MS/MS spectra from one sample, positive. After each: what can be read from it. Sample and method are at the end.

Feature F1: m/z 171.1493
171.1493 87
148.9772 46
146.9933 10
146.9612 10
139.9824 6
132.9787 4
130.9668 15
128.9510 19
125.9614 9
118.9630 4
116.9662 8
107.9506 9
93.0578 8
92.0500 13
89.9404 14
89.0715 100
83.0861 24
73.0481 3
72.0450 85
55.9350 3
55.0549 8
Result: Likely formula C9H18N2O ([M+H]+, ion C9H19N2O+). tR 0.9 min.
Fragment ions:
  171.1493 precursor
  92.0500 C6H6N+ (loss of C3H13NO)
  89.0715 C3H9N2O+ (loss of C6H10)
  83.0861 C6H11+ (loss of C3H8N2O)
  72.0450 C3H6NO+ (loss of C6H13N)
  55.0549 C4H7+
Candidates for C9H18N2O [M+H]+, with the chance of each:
  3-Cyclohexyl-1,1-dimethylurea, CN(C)C(=O)NC1CCCCC1, p=0.28
  none of these, p=0.72

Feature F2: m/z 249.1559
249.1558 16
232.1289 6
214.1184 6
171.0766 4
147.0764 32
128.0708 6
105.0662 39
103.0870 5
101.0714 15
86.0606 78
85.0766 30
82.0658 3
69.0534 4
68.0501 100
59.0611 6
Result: [M+H]+, C9H20N4O4, CN(CC(=O)O)NC(=O)CC(N)CC(O)CN, Negamycin [level 2]. (Organic acids and derivatives / Carboxylic acids and derivatives). tR 0.6 min.
Fragment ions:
  249.1558 precursor
  232.1289 C9H18N3O4+ (loss of NH3)
  214.1184 C9H16N3O3+ (loss of H2O + NH3)
  171.0766 C7H11N2O3+ (loss of C2H10N2O)
  147.0764 C5H11N2O3+ (piece *CC(=O)NN(C)CC(=O)O)
  128.0708 C6H10NO2+
  105.0662 C3H9N2O2+
  103.0870 C4H11N2O+ (piece *C(N)CC(O)CN)
  101.0714 C4H9N2O+
  86.0606 C4H8NO+
  85.0766 C4H9N2+
  68.0501 C4H6N+
  59.0611 C2H7N2+

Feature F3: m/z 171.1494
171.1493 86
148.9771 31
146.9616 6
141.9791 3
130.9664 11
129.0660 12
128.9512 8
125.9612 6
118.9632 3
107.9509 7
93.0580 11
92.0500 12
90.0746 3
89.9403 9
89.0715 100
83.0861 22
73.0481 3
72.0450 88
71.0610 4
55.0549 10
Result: Likely formula C9H18N2O ([M+H]+, ion C9H19N2O+). tR 0.5 min.
Fragment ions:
  171.1493 precursor
  93.0580 C6H7N+•
  92.0500 C6H6N+ (loss of C3H13NO)
  89.0715 C3H9N2O+ (loss of C6H10)
  83.0861 C6H11+ (loss of C3H8N2O)
  72.0450 C3H6NO+ (loss of C6H13N)
  71.0610 C3H7N2+
  55.0549 C4H7+
Candidates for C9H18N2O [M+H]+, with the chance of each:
  3-Cyclohexyl-1,1-dimethylurea, CN(C)C(=O)NC1CCCCC1, p=0.28
  none of these, p=0.72

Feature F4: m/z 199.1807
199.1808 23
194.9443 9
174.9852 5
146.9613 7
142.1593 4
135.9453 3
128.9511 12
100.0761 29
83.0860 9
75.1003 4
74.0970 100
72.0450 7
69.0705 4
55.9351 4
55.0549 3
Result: Likely formula C11H22N2O ([M+H]+, ion C11H23N2O+). Likely class: Organic carbonic acids and derivatives. tR 0.5 min.
Fragment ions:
  199.1808 precursor
  142.1593 C9H20N+ (loss of C2H3NO)
  100.0761 C5H10NO+ (loss of C6H13N)
  83.0860 C6H11+
  74.0970 C4H12N+
  72.0450 C3H6NO+
Candidates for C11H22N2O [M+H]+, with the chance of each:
  3-cyclohexyl-1,1-diethylurea, CCN(CC)C(=O)NC1CCCCC1, p=0.45
  none of these, p=0.55

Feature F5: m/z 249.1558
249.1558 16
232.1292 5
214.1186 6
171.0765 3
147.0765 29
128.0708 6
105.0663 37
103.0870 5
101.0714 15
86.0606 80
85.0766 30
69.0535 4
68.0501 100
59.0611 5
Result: Level 2: Negamycin | C9H20N4O4 | [M+H]+ | CN(CC(=O)O)NC(=O)CC(N)CC(O)CN. Compound class: Organic acids and derivatives / Carboxylic acids and derivatives. tR 0.5 min.
Fragment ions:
  249.1558 precursor
  232.1292 C9H18N3O4+ (loss of NH3)
  214.1186 C9H16N3O3+ (loss of H2O + NH3)
  171.0765 C7H11N2O3+ (loss of C2H10N2O)
  147.0765 C5H11N2O3+ (piece *CC(=O)NN(C)CC(=O)O)
  128.0708 C6H10NO2+
  105.0663 C3H9N2O2+
  103.0870 C4H11N2O+ (piece *C(N)CC(O)CN)
  101.0714 C4H9N2O+
  86.0606 C4H8NO+
  85.0766 C4H9N2+
  68.0501 C4H6N+
  59.0611 C2H7N2+

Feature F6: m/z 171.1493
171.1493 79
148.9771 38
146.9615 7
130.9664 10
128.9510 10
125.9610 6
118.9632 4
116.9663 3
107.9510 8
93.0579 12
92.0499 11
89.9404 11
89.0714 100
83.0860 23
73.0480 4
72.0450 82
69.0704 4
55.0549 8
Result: Likely formula C9H18N2O ([M+H]+, ion C9H19N2O+). tR 0.4 min.
Fragment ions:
  171.1493 precursor
  93.0579 C6H7N+•
  92.0499 C6H6N+ (loss of C3H13NO)
  89.0714 C3H9N2O+ (loss of C6H10)
  83.0860 C6H11+ (loss of C3H8N2O)
  72.0450 C3H6NO+ (loss of C6H13N)
  55.0549 C4H7+
Candidates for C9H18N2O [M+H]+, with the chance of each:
  3-Cyclohexyl-1,1-dimethylurea, CN(C)C(=O)NC1CCCCC1, p=0.28
  none of these, p=0.72

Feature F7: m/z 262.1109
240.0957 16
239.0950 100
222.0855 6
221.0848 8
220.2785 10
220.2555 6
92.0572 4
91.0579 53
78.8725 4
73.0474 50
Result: Unknown. tR 0.3 min.

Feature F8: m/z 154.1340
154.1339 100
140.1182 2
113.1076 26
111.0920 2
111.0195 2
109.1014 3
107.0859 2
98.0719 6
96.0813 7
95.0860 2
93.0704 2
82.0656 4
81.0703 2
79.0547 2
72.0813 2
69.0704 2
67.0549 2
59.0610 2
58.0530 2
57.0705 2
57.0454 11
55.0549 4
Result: Composition C8H16N3+; not identified further. tR 0.1 min.
Fragment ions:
  154.1339 precursor
  140.1182 C7H14N3+ (loss of CH2)
  113.1076 C6H13N2+ (loss of C2H3N)
  111.0920 C6H11N2+ (loss of C2H5N)
  98.0719 C4H8N3+ (loss of C4H8)
  96.0813 C6H10N+ (loss of C2H6N2)
  95.0860 C7H11+ (loss of CH5N3)
  93.0704 C7H9+ (loss of CH7N3)
  82.0656 C5H8N+ (loss of C3H8N2)
  81.0703 C6H9+ (loss of C2H7N3)
  79.0547 C6H7+ (loss of C2H9N3)
  72.0813 C4H10N+ (loss of C4H6N2)
  69.0704 C5H9+ (loss of C3H7N3)
  67.0549 C5H7+ (loss of C3H9N3)
  59.0610 C2H7N2+ (loss of C6H9N)
  57.0705 C4H9+ (loss of C4H7N3)
  57.0454 C2H5N2+ (loss of C6H11N)
  55.0549 C4H7+ (loss of C4H9N3)

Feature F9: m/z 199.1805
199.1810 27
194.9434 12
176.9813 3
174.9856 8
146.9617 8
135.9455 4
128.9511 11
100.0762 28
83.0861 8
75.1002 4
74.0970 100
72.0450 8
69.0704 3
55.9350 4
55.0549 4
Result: Likely formula C11H22N2O ([M+H]+, ion C11H23N2O+). Likely class: Organic carbonic acids and derivatives. tR 0.6 min.
Fragment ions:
  199.1810 precursor
  100.0762 C5H10NO+ (loss of C6H13N)
  83.0861 C6H11+
  74.0970 C4H12N+
  72.0450 C3H6NO+
Candidates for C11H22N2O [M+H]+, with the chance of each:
  3-cyclohexyl-1,1-diethylurea, CCN(CC)C(=O)NC1CCCCC1, p=0.45
  none of these, p=0.55

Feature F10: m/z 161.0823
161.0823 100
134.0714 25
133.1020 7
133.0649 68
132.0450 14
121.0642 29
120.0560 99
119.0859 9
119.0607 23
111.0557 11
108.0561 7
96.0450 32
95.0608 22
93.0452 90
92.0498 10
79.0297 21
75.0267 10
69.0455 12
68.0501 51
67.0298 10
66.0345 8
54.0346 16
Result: Composition C8H9N4+; not identified further. tR 0.1 min.
Fragment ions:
  161.0823 precursor
  134.0714 C7H8N3+ (loss of HCN)
  121.0642 C6H7N3+•
  120.0560 C6H6N3+ (loss of C2H3N)
  119.0607 C7H7N2+ (loss of CH2N2)
  108.0561 C5H6N3+ (loss of C3H3N)
  95.0608 C5H7N2+ (loss of C3H2N2)
  93.0452 C5H5N2+ (loss of C3H4N2)
  92.0498 C6H6N+ (loss of C2H3N3)
  79.0297 C4H3N2+ (loss of C4H6N2)
  69.0455 C3H5N2+ (loss of C5H4N2)
  68.0501 C4H6N+ (loss of C4H3N3)
  67.0298 C3H3N2+ (loss of C5H6N2)
  66.0345 C4H4N+ (loss of C4H5N3)
  54.0346 C3H4N+

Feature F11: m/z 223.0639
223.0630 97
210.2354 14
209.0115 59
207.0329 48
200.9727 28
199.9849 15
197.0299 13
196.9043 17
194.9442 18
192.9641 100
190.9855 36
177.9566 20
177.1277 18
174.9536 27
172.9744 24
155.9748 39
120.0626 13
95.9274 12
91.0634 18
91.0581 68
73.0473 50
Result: Unassigned. tR 0.4 min.

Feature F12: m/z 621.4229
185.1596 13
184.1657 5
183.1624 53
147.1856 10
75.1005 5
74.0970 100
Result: Not annotated. tR 0.7 min.

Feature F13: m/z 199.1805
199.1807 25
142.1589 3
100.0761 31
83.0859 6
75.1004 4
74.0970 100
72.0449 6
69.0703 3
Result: Likely formula C11H22N2O ([M+H]+, ion C11H23N2O+). Likely class: Organic carbonic acids and derivatives. tR 0.2 min.
Fragment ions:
  199.1807 precursor
  100.0761 C5H10NO+ (loss of C6H13N)
  83.0859 C6H11+
  74.0970 C4H12N+
  72.0449 C3H6NO+
Candidates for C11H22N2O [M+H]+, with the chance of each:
  3-cyclohexyl-1,1-diethylurea, CCN(CC)C(=O)NC1CCCCC1, p=0.20
  none of these, p=0.80

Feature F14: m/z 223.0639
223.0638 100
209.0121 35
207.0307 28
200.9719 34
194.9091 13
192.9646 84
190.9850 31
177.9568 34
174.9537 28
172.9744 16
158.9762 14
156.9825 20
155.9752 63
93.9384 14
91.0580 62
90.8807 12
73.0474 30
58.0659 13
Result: Unknown. tR 0.6 min.

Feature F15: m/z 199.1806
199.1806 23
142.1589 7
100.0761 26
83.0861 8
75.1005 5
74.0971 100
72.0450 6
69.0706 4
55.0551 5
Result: Likely formula C11H22N2O ([M+H]+, ion C11H23N2O+). Likely class: Organic carbonic acids and derivatives. tR 0.1 min.
Fragment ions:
  199.1806 precursor
  142.1589 C9H20N+ (loss of C2H3NO)
  100.0761 C5H10NO+ (loss of C6H13N)
  83.0861 C6H11+
  74.0971 C4H12N+
  72.0450 C3H6NO+
  55.0551 C4H7+
Candidates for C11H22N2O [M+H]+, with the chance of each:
  3-cyclohexyl-1,1-diethylurea, CCN(CC)C(=O)NC1CCCCC1, p=0.20
  none of these, p=0.80

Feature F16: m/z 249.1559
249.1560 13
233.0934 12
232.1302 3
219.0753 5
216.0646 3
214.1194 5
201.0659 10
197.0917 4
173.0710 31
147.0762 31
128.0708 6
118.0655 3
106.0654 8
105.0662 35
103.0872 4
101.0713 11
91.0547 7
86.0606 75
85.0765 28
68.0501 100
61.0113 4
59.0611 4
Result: C9H20N4O4, seen as [M+H]+; assigned to Negamycin, CN(CC(=O)O)NC(=O)CC(N)CC(O)CN. Likely class: Carboxylic acids and derivatives. tR 1.0 min.
Fragment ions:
  249.1560 precursor
  214.1194 C9H16N3O3+ (loss of H2O + NH3)
  147.0762 C5H11N2O3+ (piece *CC(=O)NN(C)CC(=O)O)
  128.0708 C6H10NO2+
  106.0654 C7H8N+
  105.0662 C3H9N2O2+
  103.0872 C4H11N2O+ (piece *C(N)CC(O)CN)
  101.0713 C4H9N2O+
  91.0547 C7H7+
  86.0606 C4H8NO+
  85.0765 C4H9N2+
  68.0501 C4H6N+
  59.0611 C2H7N2+
Candidates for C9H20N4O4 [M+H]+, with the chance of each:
  Negamycin, CN(CC(=O)O)NC(=O)CC(N)CC(O)CN, p=0.92
  none of these, p=0.08

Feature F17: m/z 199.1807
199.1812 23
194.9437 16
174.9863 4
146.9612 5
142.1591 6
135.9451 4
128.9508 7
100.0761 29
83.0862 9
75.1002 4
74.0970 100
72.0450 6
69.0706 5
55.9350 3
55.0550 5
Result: Likely formula C11H22N2O ([M+H]+, ion C11H23N2O+). Likely class: Organic carbonic acids and derivatives. tR 0.4 min.
Fragment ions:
  199.1812 precursor
  142.1591 C9H20N+ (loss of C2H3NO)
  100.0761 C5H10NO+ (loss of C6H13N)
  83.0862 C6H11+
  74.0970 C4H12N+
  72.0450 C3H6NO+
  69.0706 C5H9+
  55.0550 C4H7+
Candidates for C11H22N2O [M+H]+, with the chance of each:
  3-cyclohexyl-1,1-diethylurea, CCN(CC)C(=O)NC1CCCCC1, p=0.45
  none of these, p=0.55

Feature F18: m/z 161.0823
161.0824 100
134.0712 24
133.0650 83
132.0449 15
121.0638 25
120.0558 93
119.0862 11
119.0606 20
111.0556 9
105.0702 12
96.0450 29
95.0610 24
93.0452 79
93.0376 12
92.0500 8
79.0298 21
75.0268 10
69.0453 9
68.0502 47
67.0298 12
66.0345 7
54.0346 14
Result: Composition C8H9N4+; not identified further. tR 0.3 min.
Fragment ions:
  161.0824 precursor
  121.0638 C6H7N3+•
  120.0558 C6H6N3+ (loss of C2H3N)
  119.0606 C7H7N2+ (loss of CH2N2)
  95.0610 C5H7N2+ (loss of C3H2N2)
  93.0452 C5H5N2+ (loss of C3H4N2)
  92.0500 C6H6N+ (loss of C2H3N3)
  79.0298 C4H3N2+ (loss of C4H6N2)
  69.0453 C3H5N2+ (loss of C5H4N2)
  68.0502 C4H6N+ (loss of C4H3N3)
  67.0298 C3H3N2+ (loss of C5H6N2)
  66.0345 C4H4N+ (loss of C4H5N3)
  54.0346 C3H4N+

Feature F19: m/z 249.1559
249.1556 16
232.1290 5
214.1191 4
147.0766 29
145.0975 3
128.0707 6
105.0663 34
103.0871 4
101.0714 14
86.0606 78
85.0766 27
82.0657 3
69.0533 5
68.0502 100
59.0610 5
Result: Neutral formula C9H20N4O4 ([M+H]+); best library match Negamycin, SMILES C(N)(CC(=O)NN(C)CC(=O)O)CC(O)CN. Class: Carboxylic acids and derivatives. tR 0.8 min.
Fragment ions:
  249.1556 precursor
  232.1290 C9H18N3O4+ (loss of NH3)
  214.1191 C9H16N3O3+ (loss of H2O + NH3)
  147.0766 C5H11N2O3+ (piece *CC(=O)NN(C)CC(=O)O)
  145.0975 C6H13N2O2+ (piece *C(=O)CC(N)CC(O)CN)
  128.0707 C6H10NO2+
  105.0663 C3H9N2O2+
  103.0871 C4H11N2O+ (piece *C(N)CC(O)CN)
  101.0714 C4H9N2O+
  86.0606 C4H8NO+
  85.0766 C4H9N2+
  68.0502 C4H6N+
  59.0610 C2H7N2+

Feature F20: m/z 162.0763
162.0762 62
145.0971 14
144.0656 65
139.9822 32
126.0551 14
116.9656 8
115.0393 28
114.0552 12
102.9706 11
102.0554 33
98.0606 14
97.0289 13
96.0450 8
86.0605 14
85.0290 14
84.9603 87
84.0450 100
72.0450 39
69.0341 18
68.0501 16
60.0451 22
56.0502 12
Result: Composition C6H12NO4+; not identified further. tR 0.8 min.
Fragment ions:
  162.0762 precursor
  144.0656 C6H10NO3+ (loss of H2O)
  126.0551 C6H8NO2+ (loss of 2 H2O)
  115.0393 C5H7O3+ (loss of CH5NO)
  114.0552 C5H8NO2+ (loss of CH4O2)
  102.0554 C4H8NO2+ (loss of C2H4O2)
  98.0606 C5H8NO+ (loss of CH2O2 + H2O)
  97.0289 C5H5O2+ (loss of CH7NO2)
  96.0450 C5H6NO+ (loss of CH6O3)
  86.0605 C4H8NO+ (loss of C2H4O3)
  85.0290 C4H5O2+ (loss of C2H7NO2)
  84.0450 C4H6NO+ (loss of C2H6O3)
  72.0450 C3H6NO+ (loss of C3H6O3)
  69.0341 C4H5O+ (loss of C2H7NO3)
  68.0501 C4H6N+ (loss of C2H6O4)
  60.0451 C2H6NO+
  56.0502 C3H6N+
Candidates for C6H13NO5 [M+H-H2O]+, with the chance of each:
  3-amino-3-deoxy-glucopyranose, NC1C(O)C(O)OC(CO)C1O, p=0.08
  Kanosamine, NC(C(O)C=O)C(O)C(O)CO, p=0.05
  Glucosamine, NC1C(O)OC(CO)C(O)C1O, p=0.05
  2-amino-3,4,5,6-tetrahydroxyhexanal, NC(C=O)C(O)C(O)C(O)CO, p=0.03
  none of these, p=0.79

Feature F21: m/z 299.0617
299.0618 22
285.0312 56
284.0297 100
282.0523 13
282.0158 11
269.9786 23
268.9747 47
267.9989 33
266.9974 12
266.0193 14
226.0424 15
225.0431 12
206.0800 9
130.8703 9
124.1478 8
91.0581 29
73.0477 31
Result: No confident match or formula. tR 0.2 min.

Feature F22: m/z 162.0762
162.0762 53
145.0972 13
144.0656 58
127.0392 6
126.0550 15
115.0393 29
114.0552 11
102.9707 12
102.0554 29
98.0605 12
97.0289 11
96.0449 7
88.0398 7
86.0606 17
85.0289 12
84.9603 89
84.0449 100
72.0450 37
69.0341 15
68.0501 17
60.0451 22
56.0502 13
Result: Composition C6H12NO4+; not identified further. tR 0.7 min.
Fragment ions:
  162.0762 precursor
  144.0656 C6H10NO3+ (loss of H2O)
  127.0392 C6H7O3+ (loss of H2O + NH3)
  126.0550 C6H8NO2+ (loss of 2 H2O)
  115.0393 C5H7O3+ (loss of CH5NO)
  114.0552 C5H8NO2+ (loss of CH4O2)
  102.0554 C4H8NO2+ (loss of C2H4O2)
  98.0605 C5H8NO+ (loss of CH2O2 + H2O)
  97.0289 C5H5O2+ (loss of CH7NO2)
  96.0449 C5H6NO+ (loss of CH6O3)
  88.0398 C3H6NO2+ (loss of C3H6O2)
  86.0606 C4H8NO+ (loss of C2H4O3)
  85.0289 C4H5O2+ (loss of C2H7NO2)
  84.0449 C4H6NO+ (loss of C2H6O3)
  72.0450 C3H6NO+ (loss of C3H6O3)
  69.0341 C4H5O+ (loss of C2H7NO3)
  68.0501 C4H6N+ (loss of C2H6O4)
  60.0451 C2H6NO+
  56.0502 C3H6N+

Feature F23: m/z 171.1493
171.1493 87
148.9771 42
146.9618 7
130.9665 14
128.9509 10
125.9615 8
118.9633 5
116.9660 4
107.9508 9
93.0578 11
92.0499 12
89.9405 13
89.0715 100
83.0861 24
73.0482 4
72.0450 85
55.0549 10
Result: Likely formula C9H18N2O ([M+H]+, ion C9H19N2O+). tR 0.6 min.
Fragment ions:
  171.1493 precursor
  93.0578 C6H7N+•
  92.0499 C6H6N+ (loss of C3H13NO)
  89.0715 C3H9N2O+ (loss of C6H10)
  83.0861 C6H11+ (loss of C3H8N2O)
  72.0450 C3H6NO+ (loss of C6H13N)
  55.0549 C4H7+
Candidates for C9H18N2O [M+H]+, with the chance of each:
  3-Cyclohexyl-1,1-dimethylurea, CN(C)C(=O)NC1CCCCC1, p=0.28
  none of these, p=0.72

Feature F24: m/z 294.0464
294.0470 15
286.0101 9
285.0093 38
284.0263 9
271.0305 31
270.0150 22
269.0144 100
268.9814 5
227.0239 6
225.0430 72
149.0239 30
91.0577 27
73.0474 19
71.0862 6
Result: No annotation. tR 0.1 min.

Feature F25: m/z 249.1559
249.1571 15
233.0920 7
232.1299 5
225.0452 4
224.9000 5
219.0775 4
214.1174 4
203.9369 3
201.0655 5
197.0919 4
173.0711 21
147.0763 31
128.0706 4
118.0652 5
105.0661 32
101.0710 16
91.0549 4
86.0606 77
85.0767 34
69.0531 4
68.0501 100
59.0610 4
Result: C9H20N4O4, seen as [M+H]+; assigned to Negamycin, CN(CC(=O)O)NC(=O)CC(N)CC(O)CN. Likely class: Carboxylic acids and derivatives. tR 1.0 min.
Fragment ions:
  249.1571 precursor
  232.1299 C9H18N3O4+ (loss of NH3)
  147.0763 C5H11N2O3+ (piece *CC(=O)NN(C)CC(=O)O)
  128.0706 C6H10NO2+
  118.0652 C8H8N+
  105.0661 C3H9N2O2+
  101.0710 C4H9N2O+
  86.0606 C4H8NO+
  85.0767 C4H9N2+
  68.0501 C4H6N+
Candidates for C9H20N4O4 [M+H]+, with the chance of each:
  Negamycin, CN(CC(=O)O)NC(=O)CC(N)CC(O)CN, p=0.93
  none of these, p=0.07

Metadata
Acquired on: Q Exactive HF
Study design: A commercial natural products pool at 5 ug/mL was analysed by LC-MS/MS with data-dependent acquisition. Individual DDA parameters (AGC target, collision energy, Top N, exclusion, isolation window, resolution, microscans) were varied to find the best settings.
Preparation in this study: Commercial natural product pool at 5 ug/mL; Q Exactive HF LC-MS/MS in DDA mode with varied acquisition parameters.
Sample metadata: dose: 5 ug/mL; material: commercial natural products pool; method: DDA, isolation window setting 3
Study: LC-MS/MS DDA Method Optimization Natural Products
Keywords: Natural compounds, Parameters, DDA
MassIVE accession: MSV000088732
